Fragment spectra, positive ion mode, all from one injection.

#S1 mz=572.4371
> 57.071[24] <C4H9+>
> 71.086[30] <C5H11+>
> 73.065[5] <C4H9O+>
> 74.097[54]
> 85.102[33] <C6H13+>
> 87.045[10] <C4H7O2+>
> 89.060[100] <C4H9O2+>
> 117.091[5] <C6H13O2+>
> 132.056[7]
> 133.086[37] <C6H13O3+>
> 141.163[5]
> 154.991[5]
> 177.112[7] <C8H17O4+>
> 303.308[6]
> 303.343[7]
> 304.323[6]
> 433.953[5]
> 440.719[4]
Which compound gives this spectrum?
Ion formula C28H62NO10+; adduct and structure open. Likely class: Organooxygen compounds. Confidence 1.00. RT 593 s.

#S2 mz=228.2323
> 55.055[1]
> 57.071[8] <C4H9+>
> 69.071[2] <C5H9+>
> 71.050[1] <C4H7O+>
> 71.086[4] <C5H11+>
> 74.061[5] <C3H8NO+>
> 81.071[1]
> 83.086[1] <C6H11+>
> 85.102[2] <C6H13+>
> 86.061[1]
> 88.076[19] <C4H10NO+>
> 95.086[1]
> 97.102[1] <C7H13+>
> 100.076[1] <C5H10NO+>
> 102.092[11] <C5H12NO+>
> 116.107[3] <C6H14NO+>
> 130.123[1] <C7H16NO+ loss of C7H14>
> 144.138[1]
> 158.154[1]
> 228.232[100] <C14H30NO+ (precursor)>
Identity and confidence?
[M+H]+ of C14H29NO: Tetradecanamide, CCCCCCCCCCCCCC(N)=O, or an isomer much like it. Likely class: Fatty Acyls. Confidence 0.93. RT 617 s.
Structure candidates for C14H29NO [M+H]+, most likely first: Tetradecanamide, CCCCCCCCCCCCCC(N)=O, p=0.93; other, p=0.07

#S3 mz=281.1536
> 55.055[3]
> 57.071[5] <C4H9+>
> 67.055[2]
> 69.071[4]
> 81.071[4] <C6H9+>
> 83.086[3]
> 95.086[5] <C7H11+>
> 96.089[2]
> 97.101[3]
> 101.977[2]
> 105.034[5] <C7H5O+>
> 109.101[3]
> 119.086[3]
> 121.101[2]
> 135.117[2]
> 147.045[3]
> 161.097[2]
> 175.076[100] <C11H11O2+>
> 193.101[3]
> 206.110[2]
> 207.081[8] <C15H11O+ loss of C4H10O>
> 207.117[2]
> 220.779[5]
> 221.133[6] <C17H17+ loss of C2H4O2>
> 225.090[3]
> 235.112[7] <C17H15O+ loss of C2H6O>
> 235.148[6] <C18H19+ loss of CH2O2>
> 248.119[4]
> 263.143[78] <C19H19O+ loss of H2O>
> 263.175[3]
> 281.153[25] <C19H21O2+ (precursor)>
Which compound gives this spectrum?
Ion formula C19H21O2+; adduct and structure open. Confidence 0.99. RT 599 s.

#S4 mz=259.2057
> 57.071[11] <C4H9+>
> 69.071[17] <C5H9+>
> 81.070[18] <C6H9+>
> 82.945[16]
> 83.086[17] <C6H11+>
> 93.070[12] <C7H9+>
> 95.086[16] <C7H11+>
> 107.086[17] <C8H11+>
> 109.102[13] <C8H13+>
> 119.086[20] <C9H11+>
> 121.101[26] <C9H13+>
> 123.117[13] <C9H15+>
> 133.102[26] <C10H13+>
> 135.117[12] <C10H15+>
> 147.117[17] <C11H15+>
> 149.097[22] <C10H13O+>
> 157.101[23] <C12H13+>
> 159.117[27] <C12H15+>
> 161.096[13] <C11H13O+ loss of C7H14>
> 161.132[14] <C12H17+ loss of C6H10O>
> 163.112[53] <C11H15O+ loss of C7H12>
> 171.117[21] <C13H15+ loss of C5H12O>
> 173.133[25] <C13H17+ loss of C5H10O>
> 175.112[14] <C12H15O+ loss of C6H12>
> 175.148[23] <C13H19+ loss of C5H8O>
> 185.132[25]
> 189.128[15] <C13H17O+ loss of C5H10>
> 198.140[19]
> 199.148[37] <C15H19+ loss of C3H8O>
> 201.164[13] <C15H21+ loss of C3H6O>
> 203.143[12] <C14H19O+ loss of C4H8>
> 217.159[12] <C15H21O+ loss of C3H6>
> 217.195[12]
> 217.763[25]
> 241.195[42]
> 259.206[100] <C18H27O+ (precursor)>
What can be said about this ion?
Ion formula C18H27O+; adduct and structure open. Confidence 1.00. RT 606 s.

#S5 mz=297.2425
> 55.055[16] <C4H7+>
> 57.071[100] <C4H9+>
> 67.055[41] <C5H7+>
> 69.071[25] <C5H9+>
> 71.050[7] <C4H7O+>
> 71.086[77] <C5H11+>
> 79.055[15] <C6H7+>
> 81.071[57] <C6H9+>
> 83.050[19] <C5H7O+>
> 83.086[28] <C6H11+>
> 85.102[41] <C6H13+>
> 93.070[19] <C7H9+>
> 95.086[75] <C7H11+>
> 97.065[7] <C6H9O+>
> 97.102[28] <C7H13+>
> 107.086[20] <C8H11+>
> 109.102[45] <C8H13+>
> 111.044[14] <C6H7O2+>
> 111.117[6] <C8H15+>
> 119.086[6] <C9H11+>
> 121.102[32] <C9H13+>
> 123.117[23] <C9H15+>
> 135.117[19] <C10H15+>
> 137.132[5] <C10H17+>
> 145.101[6] <C11H13+>
> 149.133[6] <C11H17+>
> 179.180[5] <C13H23+>
> 195.116[7]
> 197.190[32] <C13H25O+>
> 209.132[5]
> 222.182[9]
> 237.163[7]
> 237.221[51] <C16H29O+ loss of C2H4O2>
> 255.232[6] <C16H31O2+ loss of C2H2O>
> 279.232[6] <C18H31O2+ loss of H2O>
> 297.243[67] <C18H33O3+ (precursor)>
Annotation?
Ion formula C18H33O3+; adduct and structure open. Confidence 1.00. RT 615 s.

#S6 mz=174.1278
> 57.071[2]
> 91.904[1]
> 92.904[2]
> 94.065[2]
> 106.066[3] <C7H8N+ loss of C5H8>
> 118.065[18] <C8H8N+ loss of C4H8>
> 125.073[4]
> 131.073[4]
> 132.081[23] <C9H10N+ loss of C3H6>
> 133.930[5]
> 134.096[8] <C9H12N+ loss of C3H4>
> 144.081[3] <C10H10N+ loss of C2H6>
> 145.089[5]
> 146.097[58] <C10H12N+ loss of C2H4>
> 150.942[1]
> 151.941[8]
> 158.097[4] <C11H12N+ loss of CH4>
> 159.104[6] <C11H13N+•>
> 172.112[1]
> 174.128[100] <C12H16N+ (precursor)>
Identity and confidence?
Ion formula C12H16N+; adduct and structure open. Confidence 1.00. RT 593 s.

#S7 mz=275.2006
> 57.071[36] <C4H9+>
> 145.065[11] <C10H9O+>
> 163.075[90] <C10H11O2+>
> 219.138[100] <C14H19O2+ loss of C4H8>
> 275.201[41] <C18H27O2+ (precursor)>
What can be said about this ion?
Likely formula C18H26O2 ([M+H]+, ion C18H27O2+). Likely class: Benzene and substituted derivatives. Confidence 0.92. RT 608 s.
Structure candidates for C18H26O2 [M+H]+, most likely first: 4-(3,5-ditert-butyl-4-hydroxyphenyl)but-3-en-2-one, CC(=O)C=Cc1cc(C(C)(C)C)c(O)c(C(C)(C)C)c1, p=0.20; 3-(3,5-ditert-butyl-4-hydroxyphenyl)-2-methylprop-2-enal, CC(C=O)=Cc1cc(C(C)(C)C)c(O)c(C(C)(C)C)c1, p=0.15; other, p=0.65

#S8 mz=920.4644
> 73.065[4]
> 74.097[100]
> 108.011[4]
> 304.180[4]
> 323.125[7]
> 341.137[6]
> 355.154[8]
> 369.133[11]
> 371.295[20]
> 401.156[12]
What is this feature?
Unassigned. RT 625 s.

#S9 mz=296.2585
> 55.055[4]
> 57.034[2]
> 57.071[100] <C4H9+>
> 59.050[2]
> 67.055[23] <C5H7+>
> 69.070[7] <C5H9+>
> 79.055[3]
> 81.070[20] <C6H9+>
> 83.086[6] <C6H11+>
> 85.065[2]
> 91.055[3]
> 93.070[7] <C7H9+>
> 95.086[20] <C7H11+>
> 97.065[3]
> 97.101[3]
> 107.086[6] <C8H11+>
> 109.101[26] <C8H13+>
> 111.080[2]
> 119.086[10] <C9H11+>
> 121.101[6] <C9H13+>
> 123.117[5] <C9H15+>
> 127.112[62] <C8H15O+>
> 135.117[15] <C10H15+>
> 137.096[4] <C9H13O+>
> 137.132[3]
> 149.132[2]
> 153.127[8] <C10H17O+>
> 155.143[4] <C10H19O+>
> 169.123[27] <C10H17O2+>
> 173.133[3]
> 195.174[2]
> 243.212[2]
> 261.221[6]
> 279.232[23] <C18H31O2+ loss of NH3>
Best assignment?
Ion formula C18H34NO2+; adduct and structure open. Confidence 0.99. RT 592 s.

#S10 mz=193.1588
> 55.055[8] <C4H7+>
> 57.034[4] <C3H5O+>
> 57.071[10] <C4H9+>
> 59.050[10] <C3H7O+>
> 67.055[9] <C5H7+>
> 69.071[18] <C5H9+>
> 71.050[7] <C4H7O+>
> 71.086[4] <C5H11+>
> 79.055[4] <C6H7+>
> 81.034[4] <C5H5O+>
> 81.071[19] <C6H9+>
> 83.086[41] <C6H11+>
> 85.065[7] <C5H9O+>
> 91.055[5] <C7H7+>
> 93.070[24] <C7H9+>
> 95.049[8] <C6H7O+ loss of C7H14>
> 95.086[41] <C7H11+ loss of C6H10O>
> 105.070[10] <C8H9+ loss of C5H12O>
> 107.086[32] <C8H11+ loss of C5H10O>
> 109.065[11] <C7H9O+ loss of C6H12>
> 109.102[42] <C8H13+ loss of C5H8O>
> 119.086[28] <C9H11+ loss of C4H10O>
> 121.101[10] <C9H13+ loss of C4H8O>
> 123.081[37] <C8H11O+ loss of C5H10>
> 123.117[10] <C9H15+ loss of C4H6O>
> 133.101[21] <C10H13+ loss of C3H8O>
> 135.081[4] <C9H11O+ loss of C4H10>
> 135.117[38] <C10H15+ loss of C3H6O>
> 137.096[68] <C9H13O+ loss of C4H8>
> 137.132[5] <C10H17+ loss of C3H4O>
> 147.117[7] <C11H15+ loss of C2H6O>
> 149.132[3] <C11H17+ loss of C2H4O>
> 150.104[6]
> 151.112[7] <C10H15O+ loss of C3H6>
> 175.149[26] <C13H19+ loss of H2O>
> 193.159[100] <C13H21O+ (precursor)>
Annotation?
Likely formula C13H20O ([M+H]+, ion C13H21O+). Confidence 0.80. RT 592 s.
Structure candidates for C13H20O [M+H]+, most likely first: beta-ionone, CC(=O)C=CC1=C(C)CCCC1(C)C, p=0.29; 2-methyl-3-(2,6,6-trimethylcyclohex-2-en-1-yl)prop-2-enal, CC(C=O)=CC1C(C)=CCCC1(C)C, p=0.04; 3a,6-dimethyl-6a-propan-2-yl-3,4-dihydro-1H-pentalen-2-one, CC1=CCC2(C)CC(=O)CC12C(C)C, p=0.04; CC(C)=C1CCC2(C)CC(=O)CC12C, p=0.03; other, p=0.60

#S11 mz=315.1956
> 131.086[3] <C10H11+>
> 145.065[4] <C10H9O+>
> 147.081[5] <C10H11O+>
> 157.065[2]
> 171.080[5] <C12H11O+>
> 187.112[100] <C13H15O+>
> 199.112[11] <C14H15O+>
> 209.133[3] <C16H17+>
> 213.127[8] <C15H17O+>
> 227.143[7] <C16H19O+ loss of C4H8O2>
> 269.190[7]
> 315.196[30] <C20H27O3+ (precursor)>
What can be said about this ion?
1,4a-dimethyl-9-oxo-7-propan-2-yl-3,4,10,10a-tetrahydro-2H-phenanthrene-1-carboxylic acid, C20H26O3, [M+H]+, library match (level 2). SMILES CC(C)c1ccc2c(c1)C(=O)CC1C(C)(C(=O)O)CCCC21C. (Lipids and lipid-like molecules / Prenol lipids). RT 588 s.

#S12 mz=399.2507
> 55.055[35] <C4H7+>
> 57.071[100] <C4H9+>
> 59.050[8] <C3H7O+>
> 83.086[27] <C6H11+>
> 98.985[21] <H4O4P+>
> 101.096[50] <C6H13O+>
> 125.000[7] <C2H6O4P+>
> 142.122[2]
> 143.010[14] <C2H8O5P+>
> 199.073[44] <C6H16O5P+>
> 299.162[7] <C12H28O6P+>
Annotation?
Neutral formula C18H39O7P ([M+H]+); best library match Tri(butoxyethyl)phosphate, SMILES CCCCOCCOP(=O)(OCCOCCCC)OCCOCCCC. Belongs to Organic acids and derivatives > Organic phosphoric acids and derivatives. RT 604 s.

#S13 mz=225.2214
> 55.055[24] <C4H7+>
> 57.034[5] <C3H5O+>
> 57.071[28] <C4H9+>
> 59.965[5]
> 67.055[35] <C5H7+>
> 69.071[62] <C5H9+>
> 71.050[19] <C4H7O+>
> 71.086[14] <C5H11+>
> 81.071[70] <C6H9+>
> 83.086[55] <C6H11+>
> 83.875[5]
> 85.029[11]
> 85.065[9] <C5H9O+>
> 85.102[8] <C6H13+>
> 87.904[5]
> 94.973[5]
> 95.050[6]
> 95.086[100] <C7H11+>
> 97.102[21] <C7H13+>
> 99.081[8] <C6H11O+>
> 105.034[32]
> 109.065[6]
> 109.101[66] <C8H13+>
> 111.117[11] <C8H15+>
> 113.060[9]
> 123.081[9]
> 123.117[28] <C9H15+>
> 137.133[10] <C10H17+ loss of C5H12O>
> 147.045[6]
> 155.107[6]
> 179.180[8] <C13H23+ loss of C2H6O>
> 183.117[8]
> 207.117[10]
> 210.129[6]
> 225.222[7] <C15H29O+ (precursor)>
Identity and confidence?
Ion formula C15H29O+; adduct and structure open. Confidence 1.00. RT 616 s.
Structure candidates, most likely first: Cyclopentadecanone, O=C1CCCCCCCCCCCCCC1 as [M+H]+, p=0.11; 15-hydroxypentadecan-2-one, CC(=O)CCCCCCCCCCCCCO as [M+H-H2O]+, p=0.08; 13-hydroxypentadecan-2-one, CCC(O)CCCCCCCCCCC(C)=O as [M+H-H2O]+, p=0.05; other, p=0.76

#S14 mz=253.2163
> 55.055[13] <C4H7+>
> 57.034[3]
> 57.071[35] <C4H9+>
> 67.055[25] <C5H7+>
> 69.071[31] <C5H9+>
> 71.050[53] <C4H7O+>
> 71.086[23] <C5H11+>
> 81.070[38] <C6H9+>
> 83.050[3]
> 83.086[24] <C6H11+>
> 85.102[14] <C6H13+>
> 91.054[4] <C7H7+>
> 93.071[5] <C7H9+>
> 95.086[47] <C7H11+>
> 97.065[3]
> 97.102[13] <C7H13+>
> 105.070[4] <C8H9+>
> 107.085[4]
> 109.102[30] <C8H13+>
> 111.117[4] <C8H15+>
> 119.086[6] <C9H11+>
> 121.102[4]
> 123.117[15] <C9H15+>
> 133.101[5] <C10H13+>
> 135.117[4]
> 137.096[3]
> 137.132[10] <C10H17+>
> 147.117[4]
> 151.148[6] <C11H19+>
> 161.133[4]
> 197.133[3]
> 211.149[4]
> 216.854[11]
> 217.195[4]
> 225.221[100] <C15H29O+ loss of CO>
> 235.206[3]
What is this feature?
Ion formula C16H29O2+; adduct and structure open. Likely class: Fatty Acyls. Confidence 1.00. RT 620 s.

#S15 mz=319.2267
> 57.070[3] <C4H9+>
> 67.055[3] <C5H7+>
> 69.071[12] <C5H9+>
> 81.071[9] <C6H9+>
> 83.086[4] <C6H11+>
> 93.070[5] <C7H9+>
> 95.086[10] <C7H11+>
> 105.070[4] <C8H9+>
> 107.086[6] <C8H11+>
> 109.102[17] <C8H13+>
> 121.101[3] <C9H13+>
> 123.117[4] <C9H15+>
> 125.132[3] <C9H17+>
> 133.101[3] <C10H13+>
> 135.117[3] <C10H15+>
> 137.133[4] <C10H17+>
> 139.075[7] <C8H11O2+>
> 147.117[13] <C11H15+>
> 149.096[15] <C10H13O+>
> 151.112[5] <C10H15O+>
> 163.112[4] <C11H15O+>
> 163.148[5] <C12H19+>
> 165.127[27] <C11H17O+>
> 171.117[4] <C13H15+>
> 173.132[3]
> 191.143[19] <C13H19O+>
> 195.101[4] <C11H15O3+>
> 199.148[7] <C15H19+>
> 203.143[4]
> 217.122[4] <C14H17O2+>
> 217.159[14] <C15H21O+>
> 229.195[3] <C17H25+ loss of C3H6O3>
> 255.211[35] <C19H27+ loss of CH2O2 + H2O>
> 273.221[23]
> 301.216[10]
> 319.227[100] <C20H31O3+ (precursor)>
Annotation?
Likely formula C20H30O3 ([M+H]+, ion C20H31O3+). Likely class: Prenol lipids. Confidence 0.94. RT 602 s.

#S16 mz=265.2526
> 55.055[41] <C4H7+>
> 57.034[7] <C3H5O+>
> 57.071[37] <C4H9+>
> 67.055[37] <C5H7+>
> 69.071[100] <C5H9+>
> 71.050[7] <C4H7O+>
> 71.086[21] <C5H11+>
> 79.055[14] <C6H7+>
> 81.071[68] <C6H9+>
> 83.086[70] <C6H11+>
> 85.066[9] <C5H9O+>
> 85.102[11] <C6H13+>
> 93.070[26] <C7H9+>
> 95.086[83] <C7H11+>
> 97.065[17] <C6H9O+>
> 97.102[60] <C7H13+>
> 99.081[8] <C6H11O+>
> 107.086[32] <C8H11+>
> 109.102[45] <C8H13+>
> 111.081[10] <C7H11O+>
> 111.117[25] <C8H15+>
> 121.101[43] <C9H13+>
> 123.117[17] <C9H15+>
> 125.096[6] <C8H13O+>
> 135.117[40] <C10H15+>
> 137.133[9] <C10H17+>
> 139.112[5] <C9H15O+>
> 149.133[24] <C11H17+>
> 151.148[7] <C11H19+>
> 163.148[16] <C12H19+>
> 171.081[9]
> 177.165[10] <C13H21+ loss of C5H12O>
> 191.180[8] <C14H23+ loss of C4H10O>
> 247.148[10]
> 247.242[39] <C18H31+ loss of H2O>
> 265.252[51] <C18H33O+ (precursor)>
What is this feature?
FA 18:1, C18H34O2, [M+H-H2O]+ (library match). Compound class: fatty acid. RT 619 s.

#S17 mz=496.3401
> 60.081[8] <C3H10N+>
> 71.086[3]
> 74.097[15] <C4H12N+>
> 86.097[23] <C5H12N+>
> 89.060[2]
> 104.107[77] <C5H14NO+>
> 125.000[7] <C2H6O4P+>
> 184.073[100] <C5H15NO4P+>
> 478.329[3]
> 496.341[6] <C24H51NO7P+ (precursor)>
Annotation?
LPC 16:0, C24H50NO7P, [M+H]+; lysophosphatidylcholine by its class-specific fragments. RT 586 s.

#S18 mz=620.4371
> 57.071[59] <C4H9+>
> 74.097[7]
> 87.045[17] <C4H7O2+>
> 89.060[100] <C4H9O2+>
> 93.071[3]
> 107.071[2]
> 119.050[2]
> 121.065[26] <C8H9O+>
> 130.087[2]
> 131.070[4] <C6H11O3+>
> 133.086[50] <C6H13O3+>
> 135.080[2]
> 147.080[14] <C10H11O+>
> 149.096[5] <C10H13O+>
> 163.112[2]
> 165.091[14] <C10H13O2+>
> 177.112[10] <C8H17O4+>
> 177.128[2]
> 191.107[2]
> 209.117[5] <C12H17O3+>
> 233.190[28] <C16H25O+>
> 277.216[26]
> 321.242[3]
Annotation?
Likely formula C32H58O10 ([M+NH4]+, ion C32H62NO10+). Confidence 0.99. RT 598 s.
Structure candidates for C32H58O10 [M+NH4]+, most likely first: Igepal CA, CC(C)(C)CC(C)(C)c1ccc(OCCOCCOCCOCCOCCOCCOCCOCCOCCO)cc1, p=0.48; CCCCCCCCc1ccc(OCCOCCOCCOCCOCCOCCOCCOCCOCCO)cc1, p=0.10; other, p=0.42

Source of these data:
Source given for the study: environmental samples
Acquired on: Q Exactive HF
Preparation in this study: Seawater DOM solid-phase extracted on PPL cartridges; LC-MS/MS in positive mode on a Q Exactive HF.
Method: LC-MS/MS positive mode, Q Exactive HF
Material: seawater dissolved organic matter
Extract: PPL solid-phase extraction
Setting: incubation experiment E2
Title: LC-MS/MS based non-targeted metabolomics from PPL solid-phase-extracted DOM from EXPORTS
